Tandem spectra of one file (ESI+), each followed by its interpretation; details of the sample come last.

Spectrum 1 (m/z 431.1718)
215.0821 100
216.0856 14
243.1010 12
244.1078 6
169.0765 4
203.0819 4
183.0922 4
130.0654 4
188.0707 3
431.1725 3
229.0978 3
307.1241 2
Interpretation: Likely formula C24H22N4O4 ([M+H]+, ion C24H23N4O4+). RT 719 s.
Annotated peaks: 130.0654 C9H8N+; 169.0765 C11H9N2+; 183.0922 C12H11N2+; 203.0819 C11H11N2O2+; 215.0821 C12H11N2O2+; 243.1010 C13H13N3O2+•; 244.1078 C13H14N3O2+ loss of C11H9NO2; 431.1725 C24H23N4O4+ (precursor)
Structure candidates for C24H22N4O4 [M+H]+, most likely first: 0.15 O=C(O)C1Cc2c([nH]c3ccccc23)C(C2NC(C(=O)O)Cc3c2[nH]c2ccccc32)N1 (in silico); 0.85 other

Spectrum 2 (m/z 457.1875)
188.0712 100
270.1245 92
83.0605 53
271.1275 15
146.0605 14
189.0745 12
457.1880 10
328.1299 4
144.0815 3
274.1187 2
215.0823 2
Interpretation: No annotation. RT 726 s.

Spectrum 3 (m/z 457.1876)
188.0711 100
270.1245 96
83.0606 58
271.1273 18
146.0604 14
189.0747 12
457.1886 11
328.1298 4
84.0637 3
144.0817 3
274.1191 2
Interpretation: No annotation. RT 726 s.

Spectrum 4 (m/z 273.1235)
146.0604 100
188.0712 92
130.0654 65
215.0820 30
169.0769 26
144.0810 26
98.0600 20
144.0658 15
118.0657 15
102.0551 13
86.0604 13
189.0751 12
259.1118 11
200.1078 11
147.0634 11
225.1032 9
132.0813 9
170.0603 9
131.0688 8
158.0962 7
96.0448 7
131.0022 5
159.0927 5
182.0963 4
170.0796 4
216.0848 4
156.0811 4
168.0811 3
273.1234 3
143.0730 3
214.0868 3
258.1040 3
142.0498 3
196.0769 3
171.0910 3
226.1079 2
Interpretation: Likely formula C15H16N2O3 ([M+H]+, ion C15H17N2O3+). RT 730 s.
Annotated peaks: 86.0604 C4H8NO+ loss of C11H9NO2; 96.0448 C5H6NO+ loss of C10H11NO2; 98.0600 C5H8NO+ loss of C10H9NO2; 102.0551 C4H8NO2+ loss of C11H9NO; 118.0657 C8H8N+ loss of C7H9NO3; 130.0654 C9H8N+ loss of C6H9NO3; 132.0813 C9H10N+ loss of C6H7NO3; 144.0658 C6H10NO3+ loss of C9H7N; 144.0810 C10H10N+ loss of C5H7NO3; 146.0604 C9H8NO+ loss of C6H9NO2; 158.0962 C11H12N+ loss of C4H5NO3; 159.0927 C10H11N2+ loss of C5H6O3; 169.0769 C11H9N2+ loss of C4H8O3; 170.0603 C11H8NO+ loss of C4H9NO2; 182.0963 C13H12N+ loss of C2H5NO3; 188.0712 C11H10NO2+ loss of C4H7NO; 200.1078 C13H14NO+ loss of C2H3NO2; 215.0820 C12H11N2O2+ loss of C3H6O; 225.1032 C14H13N2O+ loss of CH4O2; 273.1234 C15H17N2O3+ (precursor)

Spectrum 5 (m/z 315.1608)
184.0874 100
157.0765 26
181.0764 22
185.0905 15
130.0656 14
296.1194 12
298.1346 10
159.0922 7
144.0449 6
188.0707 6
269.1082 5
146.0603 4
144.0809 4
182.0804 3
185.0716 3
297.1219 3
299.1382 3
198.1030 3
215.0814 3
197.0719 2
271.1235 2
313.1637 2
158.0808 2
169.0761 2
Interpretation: Composition C20H19N4+; not identified further. RT 730 s.
Annotated peaks: 130.0656 C9H8N+ loss of C11H11N3; 157.0765 C10H9N2+ loss of C10H10N2; 159.0922 C10H11N2+ loss of C10H8N2; 181.0764 C12H9N2+ loss of C8H10N2; 184.0874 C11H10N3+ loss of C9H9N; 269.1082 C19H13N2+ loss of CH6N2; 298.1346 C20H16N3+ loss of NH3

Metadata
Acquired on: maXis
Study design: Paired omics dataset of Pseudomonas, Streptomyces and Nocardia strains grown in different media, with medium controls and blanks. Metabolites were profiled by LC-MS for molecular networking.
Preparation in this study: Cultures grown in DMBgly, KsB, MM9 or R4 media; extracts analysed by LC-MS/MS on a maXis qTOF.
Run type: medium control
Medium: DMBgly
Study: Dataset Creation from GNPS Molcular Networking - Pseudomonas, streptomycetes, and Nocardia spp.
